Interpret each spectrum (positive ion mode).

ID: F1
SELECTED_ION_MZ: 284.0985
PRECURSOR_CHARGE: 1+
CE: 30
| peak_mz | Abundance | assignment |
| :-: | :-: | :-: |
| 136.0617 | 100 | C5H6N5+ |
| 267.1606 | 5 |  |
//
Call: Likely formula C10H13N5O5 ([M+H]+, ion C10H14N5O5+). Likely class: Purine nucleosides. (p = 0.98). RT = 303 s

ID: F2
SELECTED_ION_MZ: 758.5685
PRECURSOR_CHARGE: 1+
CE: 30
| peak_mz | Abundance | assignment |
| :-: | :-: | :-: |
| 86.0969 | 5 | C5H12N+ |
| 184.0733 | 100 | C5H15NO4P+ |
//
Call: Lipid PC 34:2 (C42H80NO8P, [M+H]+); chains and positions are not fixed. (p = 0.99). RT = 307 s

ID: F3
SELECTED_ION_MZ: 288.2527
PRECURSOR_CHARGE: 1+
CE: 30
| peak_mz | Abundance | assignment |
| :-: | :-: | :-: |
| 70.0657 | 8 | C4H8N+ |
| 88.0762 | 71 | C4H10NO+ |
| 106.0866 | 100 | C4H12NO2+ |
| 226.2527 | 7 |  |
| 227.2003 | 39 | C14H27O2+ loss of C2H7NO |
| 270.2424 | 5 | C16H32NO2+ loss of H2O |
| 288.2529 | 13 | precursor |
//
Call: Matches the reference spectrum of Lauryl diethanolamide. Formula C16H33NO3, ion [M+H]+, structure CCCCCCCCCCCC(=O)N(CCO)CCO. The spectrum does not place double bonds or branches. (Fatty Acyls). RT = 304 s

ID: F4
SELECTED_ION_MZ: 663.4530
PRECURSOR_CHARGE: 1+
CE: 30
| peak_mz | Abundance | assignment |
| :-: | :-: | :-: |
| 383.1402 | 7 | C22H24O4P+ |
| 439.2028 | 40 | C26H32O4P+ |
| 495.2654 | 100 | C30H40O4P+ |
| 551.3279 | 15 | C34H48O4P+ |
//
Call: Neutral formula C42H63O4P ([M+H]+); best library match Tris(2,4-di-tert-butylphenyl)phosphate, SMILES CC(C)(C)c1ccc(OP(=O)(Oc2ccc(C(C)(C)C)cc2C(C)(C)C)Oc2ccc(C(C)(C)C)cc2C(C)(C)C)c(C(C)(C)C)c1. Compound class: Organic phosphoric acids and derivatives. RT = 308 s

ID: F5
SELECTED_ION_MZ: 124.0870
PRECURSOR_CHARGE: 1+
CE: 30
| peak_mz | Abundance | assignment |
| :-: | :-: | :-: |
| 81.0535 | 1 |  |
| 83.0609 | 12 | C4H7N2+ loss of C2H3N |
| 107.0606 | 3 | C6H7N2+ loss of NH3 |
| 124.0870 | 100 | precursor |
//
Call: The ion is C6H10N3+. (p = 1.00). RT = 303 s

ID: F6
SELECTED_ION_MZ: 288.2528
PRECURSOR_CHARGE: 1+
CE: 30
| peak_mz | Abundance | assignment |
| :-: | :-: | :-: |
| 70.0658 | 7 | C4H8N+ |
| 88.0762 | 71 | C4H10NO+ |
| 106.0866 | 100 | C4H12NO2+ |
| 226.2527 | 6 |  |
| 227.2004 | 38 | C14H27O2+ loss of C2H7NO |
| 270.2425 | 5 | C16H32NO2+ loss of H2O |
| 288.2531 | 15 | precursor |
//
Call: [M+H]+, C16H33NO3, C(=O)(CCCCCCCCCCC)N(CCO)CCO, Lauryl diethanolamide [level 2] The spectrum does not place double bonds or branches. Compound class: Fatty Acyls. RT = 308 s

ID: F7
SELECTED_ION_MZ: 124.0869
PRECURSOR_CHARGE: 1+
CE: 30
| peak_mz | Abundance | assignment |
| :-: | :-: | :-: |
| 81.0534 | 1 |  |
| 83.0609 | 11 | C4H7N2+ loss of C2H3N |
| 107.0606 | 2 | C6H7N2+ loss of NH3 |
| 124.0870 | 100 | precursor |
//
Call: The ion is C6H10N3+. (p = 1.00). RT = 310 s

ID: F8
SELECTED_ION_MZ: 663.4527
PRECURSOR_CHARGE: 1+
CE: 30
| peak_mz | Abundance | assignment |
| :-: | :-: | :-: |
| 383.1401 | 7 | C22H24O4P+ |
| 439.2028 | 40 | C26H32O4P+ |
| 495.2654 | 100 | C30H40O4P+ |
| 551.3279 | 15 | C34H48O4P+ |
//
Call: Level 2: Tris(2,4-di-tert-butylphenyl)phosphate | C42H63O4P | [M+H]+ | CC(C)(C)c1ccc(OP(=O)(Oc2ccc(C(C)(C)C)cc2C(C)(C)C)Oc2ccc(C(C)(C)C)cc2C(C)(C)C)c(C(C)(C)C)c1. (Organic phosphoric acids and derivatives). RT = 301 s

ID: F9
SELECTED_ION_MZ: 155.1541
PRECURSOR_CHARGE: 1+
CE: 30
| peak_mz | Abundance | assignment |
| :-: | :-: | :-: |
| 73.0766 | 19 | C3H9N2+ loss of C6H10 |
| 83.0860 | 1 | C6H11+ loss of C3H8N2 |
| 114.0663 | 2 |  |
| 114.0915 | 1 |  |
| 155.1542 | 100 | precursor |
//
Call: The ion is C9H19N2+. Likely class: Organonitrogen compounds. (p = 0.99). RT = 308 s

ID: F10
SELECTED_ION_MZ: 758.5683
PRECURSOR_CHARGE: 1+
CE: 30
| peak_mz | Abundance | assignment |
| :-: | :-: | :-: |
| 86.0969 | 6 | C5H12N+ |
| 184.0733 | 100 | C5H15NO4P+ |
//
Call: Lipid PC 34:2 (C42H80NO8P, [M+H]+); chains and positions are not fixed. (p = 0.99). RT = 311 s

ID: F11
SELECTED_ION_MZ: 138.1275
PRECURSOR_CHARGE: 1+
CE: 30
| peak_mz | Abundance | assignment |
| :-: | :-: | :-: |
| 58.0658 | 2 |  |
| 79.0547 | 3 | C6H7+ loss of C3H9N |
| 81.0704 | 3 | C6H9+ loss of C3H7N |
| 82.0657 | 4 | C5H8N+ loss of C4H8 |
| 93.0703 | 9 | C7H9+ loss of C2H7N |
| 96.0812 | 6 | C6H10N+ loss of C3H6 |
| 105.0701 | 3 |  |
| 110.0716 | 2 |  |
| 110.0967 | 2 |  |
| 121.1013 | 49 | C9H13+ loss of NH3 |
| 138.1277 | 100 | precursor |
//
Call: The ion is C9H16N+. (p = 1.00). RT = 304 s

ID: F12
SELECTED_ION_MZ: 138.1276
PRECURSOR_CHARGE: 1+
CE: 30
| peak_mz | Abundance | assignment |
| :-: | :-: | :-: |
| 58.0657 | 2 |  |
| 79.0547 | 2 | C6H7+ loss of C3H9N |
| 81.0703 | 3 | C6H9+ loss of C3H7N |
| 82.0657 | 2 | C5H8N+ loss of C4H8 |
| 93.0703 | 8 | C7H9+ loss of C2H7N |
| 96.0811 | 5 | C6H10N+ loss of C3H6 |
| 105.0701 | 4 |  |
| 121.1013 | 48 | C9H13+ loss of NH3 |
| 138.1276 | 100 | precursor |
//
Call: The ion is C9H16N+. (p = 1.00). RT = 308 s

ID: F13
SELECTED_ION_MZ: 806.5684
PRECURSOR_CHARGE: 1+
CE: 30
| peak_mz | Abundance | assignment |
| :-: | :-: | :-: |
| 86.0969 | 6 | C5H12N+ |
| 184.0733 | 100 | C5H15NO4P+ |
//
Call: Lipid PC 38:6 (C46H80NO8P, [M+H]+); chains and positions are not fixed. (p = 0.97). RT = 309 s

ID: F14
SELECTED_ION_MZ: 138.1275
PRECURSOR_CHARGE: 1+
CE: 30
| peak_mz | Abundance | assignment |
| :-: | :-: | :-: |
| 58.0657 | 2 |  |
| 79.0546 | 2 |  |
| 81.0703 | 3 | C6H9+ loss of C3H7N |
| 82.0657 | 3 | C5H8N+ loss of C4H8 |
| 93.0702 | 9 | C7H9+ loss of C2H7N |
| 96.0811 | 5 | C6H10N+ loss of C3H6 |
| 105.0701 | 4 |  |
| 121.1012 | 46 | C9H13+ loss of NH3 |
| 123.1043 | 2 |  |
| 138.1275 | 100 | precursor |
//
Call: The ion is C9H16N+. (p = 1.00). RT = 312 s

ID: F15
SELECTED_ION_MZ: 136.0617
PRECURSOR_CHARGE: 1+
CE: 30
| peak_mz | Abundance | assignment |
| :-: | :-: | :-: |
| 94.0403 | 1 | C4H4N3+ loss of CH2N2 |
| 119.0353 | 4 | C5H3N4+ loss of NH3 |
| 136.0618 | 100 | precursor |
//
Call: The ion is C5H6N5+. May be an in-source fragment. (p = 1.00). RT = 310 s

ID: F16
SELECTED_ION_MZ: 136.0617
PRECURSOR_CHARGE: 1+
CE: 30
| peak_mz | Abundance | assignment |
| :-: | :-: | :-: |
| 94.0404 | 2 | C4H4N3+ loss of CH2N2 |
| 119.0353 | 3 | C5H3N4+ loss of NH3 |
| 136.0617 | 100 | precursor |
//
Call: The ion is C5H6N5+. May be an in-source fragment. (p = 1.00). RT = 307 s

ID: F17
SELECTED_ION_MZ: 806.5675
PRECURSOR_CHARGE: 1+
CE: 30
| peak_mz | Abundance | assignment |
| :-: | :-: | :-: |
| 86.0969 | 7 | C5H12N+ |
| 184.0733 | 100 | C5H15NO4P+ |
//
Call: phosphatidylcholine; PC 38:6; C46H80NO8P; [M+H]+. RT = 306 s

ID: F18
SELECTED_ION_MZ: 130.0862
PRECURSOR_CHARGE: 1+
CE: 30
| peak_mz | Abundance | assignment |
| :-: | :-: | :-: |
| 57.0705 | 100 | C4H9+ loss of C2H3NO2 |
| 74.0970 | 81 | C4H12N+ loss of C2O2 |
| 86.0604 | 7 | C4H8NO+ loss of C2H4O |
| 130.0862 | 13 | precursor |
//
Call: Likely formula C6H11NO2 ([M+H]+, ion C6H12NO2+). (p = 0.95). RT = 300 s.
Chance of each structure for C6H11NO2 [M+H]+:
  Pipecolic acid, O=C(O)C1CCCCN1 0.21
  N-(2-methylpropyl)-2-oxoacetamide, CC(C)CNC(=O)C=O 0.04
  other 0.75

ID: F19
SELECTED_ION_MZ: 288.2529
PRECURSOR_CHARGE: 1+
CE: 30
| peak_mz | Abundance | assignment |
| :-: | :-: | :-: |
| 70.0658 | 8 | C4H8N+ |
| 88.0762 | 75 | C4H10NO+ |
| 106.0866 | 100 | C4H12NO2+ |
| 226.2526 | 5 |  |
| 227.2004 | 38 | C14H27O2+ loss of C2H7NO |
| 270.2424 | 4 | C16H32NO2+ loss of H2O |
| 288.2531 | 11 | precursor |
//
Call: C16H33NO3, seen as [M+H]+. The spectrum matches Lauryl diethanolamide, CCCCCCCCCCCC(=O)N(CCO)CCO (MSI level 2). Chain isomers are possible. Compound class: Lipids and lipid-like molecules / Fatty Acyls. RT = 301 s

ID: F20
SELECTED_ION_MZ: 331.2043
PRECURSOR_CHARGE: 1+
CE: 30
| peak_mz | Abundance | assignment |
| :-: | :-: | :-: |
| 97.0110 | 5 | C5H5S+ |
| 132.0114 | 5 | C4H6NO2S+ |
| 137.0418 | 4 | C8H9S+ |
| 173.1324 | 5 | C13H17+ |
| 191.1428 | 4 |  |
| 210.1850 | 100 | C13H24NO+ |
| 225.1305 | 8 | C13H21OS+ |
| 251.1461 | 22 | C15H23OS+ loss of CH8N2O2 |
| 268.1727 | 43 | C15H26NOS+ loss of CH5NO2 |
| 285.1991 | 9 | C15H29N2OS+ loss of CH2O2 |
| 286.1831 | 28 | C15H28NO2S+ loss of CH3NO |
| 314.1779 | 29 | C16H28NO3S+ loss of NH3 |
| 331.2046 | 19 | precursor |
//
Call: The ion is C16H31N2O3S+. Likely class: Carboxylic acids and derivatives. (p = 0.96). RT = 302 s

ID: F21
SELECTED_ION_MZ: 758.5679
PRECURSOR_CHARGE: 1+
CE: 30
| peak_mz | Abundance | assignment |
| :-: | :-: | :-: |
| 86.0969 | 5 | C5H12N+ |
| 184.0733 | 100 | C5H15NO4P+ |
//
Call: Lipid PC 34:2 (C42H80NO8P, [M+H]+); chains and positions are not fixed. (p = 0.99). RT = 299 s

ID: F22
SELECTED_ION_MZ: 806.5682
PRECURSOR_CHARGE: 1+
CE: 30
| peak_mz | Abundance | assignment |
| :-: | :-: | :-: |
| 86.0969 | 6 | C5H12N+ |
| 184.0733 | 100 | C5H15NO4P+ |
//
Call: phosphatidylcholine; PC 38:6; C46H80NO8P; [M+H]+. RT = 302 s

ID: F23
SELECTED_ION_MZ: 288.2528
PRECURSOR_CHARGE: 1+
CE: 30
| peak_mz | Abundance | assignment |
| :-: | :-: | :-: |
| 70.0657 | 7 | C4H8N+ |
| 88.0761 | 72 | C4H10NO+ |
| 106.0865 | 100 | C4H12NO2+ |
| 226.2524 | 7 |  |
| 227.2001 | 41 | C14H27O2+ loss of C2H7NO |
| 270.2422 | 4 | C16H32NO2+ loss of H2O |
| 288.2528 | 20 | precursor |
//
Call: C16H33NO3, seen as [M+H]+. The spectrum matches Lauryl diethanolamide, CCCCCCCCCCCC(=O)N(CCO)CCO (MSI level 2). Chain isomers are possible. Belongs to Fatty Acyls. RT = 312 s

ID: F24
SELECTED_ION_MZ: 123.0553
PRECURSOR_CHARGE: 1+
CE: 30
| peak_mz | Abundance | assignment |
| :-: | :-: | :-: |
| 78.0343 | 1 | C5H4N+ loss of CH3NO |
| 80.0500 | 16 | C5H6N+ loss of HNCO |
| 95.0607 | 1 |  |
| 96.0448 | 5 | C5H6NO+ loss of HCN |
| 106.0291 | 2 | C6H4NO+ loss of NH3 |
| 123.0554 | 100 | precursor |
//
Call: The ion is C6H7N2O+. Likely class: Pyridines and derivatives. (p = 1.00). RT = 305 s

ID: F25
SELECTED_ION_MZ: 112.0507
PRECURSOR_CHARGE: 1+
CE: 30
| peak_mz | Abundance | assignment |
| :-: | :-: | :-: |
| 56.0502 | 1 | C3H6N+ loss of CN2O |
| 69.0453 | 8 | C3H5N2+ loss of HNCO |
| 83.0608 | 1 |  |
| 84.0687 | 1 |  |
| 94.0403 | 2 | C4H4N3+ loss of H2O |
| 95.0244 | 15 | C4H3N2O+ loss of NH3 |
| 95.0607 | 1 |  |
| 112.0507 | 100 | precursor |
//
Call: The ion is C4H6N3O+. Likely class: Diazines. May be an in-source fragment. (p = 1.00). RT = 312 s

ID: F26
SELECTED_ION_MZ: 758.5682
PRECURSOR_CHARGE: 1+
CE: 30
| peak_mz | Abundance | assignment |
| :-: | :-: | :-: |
| 86.0969 | 5 | C5H12N+ |
| 184.0733 | 100 | C5H15NO4P+ |
//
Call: Lipid PC 34:2 (C42H80NO8P, [M+H]+); chains and positions are not fixed. (p = 0.99). RT = 303 s

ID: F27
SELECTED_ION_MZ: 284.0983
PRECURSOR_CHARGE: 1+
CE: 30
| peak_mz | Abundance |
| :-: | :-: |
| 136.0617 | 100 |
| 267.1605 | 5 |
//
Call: Likely formula C10H13N5O5 ([M+H]+, ion C10H14N5O5+). Likely class: Purine nucleosides. (p = 0.98). RT = 307 s

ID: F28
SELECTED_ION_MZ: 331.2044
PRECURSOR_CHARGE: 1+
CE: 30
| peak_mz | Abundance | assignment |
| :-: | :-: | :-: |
| 97.0110 | 4 | C5H5S+ |
| 132.0113 | 5 | C4H6NO2S+ |
| 137.0418 | 5 | C8H9S+ |
| 173.1323 | 5 | C13H17+ |
| 191.1429 | 4 |  |
| 210.1850 | 100 | C13H24NO+ |
| 225.1305 | 7 | C13H21OS+ |
| 251.1461 | 22 | C15H23OS+ loss of CH8N2O2 |
| 268.1726 | 42 | C15H26NOS+ loss of CH5NO2 |
| 285.1991 | 9 | C15H29N2OS+ loss of CH2O2 |
| 286.1831 | 26 | C15H28NO2S+ loss of CH3NO |
| 314.1779 | 26 | C16H28NO3S+ loss of NH3 |
| 331.2045 | 20 | precursor |
//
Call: The ion is C16H31N2O3S+. Likely class: Carboxylic acids and derivatives. (p = 0.96). RT = 306 s

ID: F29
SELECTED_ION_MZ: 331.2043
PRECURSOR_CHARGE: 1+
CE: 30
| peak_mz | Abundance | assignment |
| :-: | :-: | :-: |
| 97.0110 | 5 | C5H5S+ |
| 132.0114 | 5 | C4H6NO2S+ |
| 137.0419 | 5 | C8H9S+ |
| 173.1324 | 5 | C13H17+ |
| 191.1428 | 3 |  |
| 210.1851 | 100 | C13H24NO+ |
| 225.1306 | 8 | C13H21OS+ |
| 251.1462 | 22 | C15H23OS+ loss of CH8N2O2 |
| 268.1727 | 44 | C15H26NOS+ loss of CH5NO2 |
| 285.1992 | 9 | C15H29N2OS+ loss of CH2O2 |
| 286.1832 | 27 | C15H28NO2S+ loss of CH3NO |
| 314.1780 | 26 | C16H28NO3S+ loss of NH3 |
| 331.2047 | 19 | precursor |
//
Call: The ion is C16H31N2O3S+. Likely class: Carboxylic acids and derivatives. (p = 0.96). RT = 310 s

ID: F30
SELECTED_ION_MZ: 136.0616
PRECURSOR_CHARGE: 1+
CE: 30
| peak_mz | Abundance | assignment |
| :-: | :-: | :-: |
| 94.0403 | 2 | C4H4N3+ loss of CH2N2 |
| 119.0353 | 4 | C5H3N4+ loss of NH3 |
| 136.0617 | 100 | precursor |
//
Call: The ion is C5H6N5+. May be an in-source fragment. (p = 1.00). RT = 303 s

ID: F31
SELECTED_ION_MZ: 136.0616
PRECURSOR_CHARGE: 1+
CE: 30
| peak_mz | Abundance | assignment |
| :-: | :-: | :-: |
| 94.0404 | 1 | C4H4N3+ loss of CH2N2 |
| 119.0353 | 4 | C5H3N4+ loss of NH3 |
| 136.0618 | 100 | precursor |
//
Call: The ion is C5H6N5+. May be an in-source fragment. (p = 1.00). RT = 300 s

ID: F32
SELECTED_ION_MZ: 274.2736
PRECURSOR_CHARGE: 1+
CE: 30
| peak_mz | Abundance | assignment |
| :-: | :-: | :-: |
| 88.0762 | 2 | C4H10NO+ |
| 102.0916 | 1 | C5H12NO+ |
| 106.0866 | 3 | C4H12NO2+ |
| 212.2371 | 7 | C14H30N+ loss of C2H6O2 |
| 256.2633 | 4 | C16H34NO+ loss of H2O |
| 274.2738 | 100 | precursor |
//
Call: The ion is C16H36NO2+. (p = 0.99). RT = 309 s.
Chance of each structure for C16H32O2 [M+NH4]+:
  Palmitic acid, CCCCCCCCCCCCCCCC(=O)O 0.20
  other 0.80

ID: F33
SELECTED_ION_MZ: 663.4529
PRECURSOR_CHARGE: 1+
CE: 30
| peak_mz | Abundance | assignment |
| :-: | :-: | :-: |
| 383.1401 | 8 | C22H24O4P+ |
| 439.2027 | 40 | C26H32O4P+ |
| 495.2653 | 100 | C30H40O4P+ |
| 551.3277 | 15 | C34H48O4P+ |
//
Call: Neutral formula C42H63O4P ([M+H]+); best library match Tris(2,4-di-tert-butylphenyl)phosphate, SMILES CC(C)(C)c1ccc(OP(=O)(Oc2ccc(C(C)(C)C)cc2C(C)(C)C)Oc2ccc(C(C)(C)C)cc2C(C)(C)C)c(C(C)(C)C)c1. (Organic phosphoric acids and derivatives). RT = 311 s

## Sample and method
Organism or sample type: Mus musculus
Acquired on: Thermo Q Exactive HF-X Orbitrap
Genotype: hepatic Pptc7 knockout
Treatment: fasting 18 h
Method: HILIC positive mode
Material: Liver
Extract: acetonitrile/methanol/water 4/4/2
Project: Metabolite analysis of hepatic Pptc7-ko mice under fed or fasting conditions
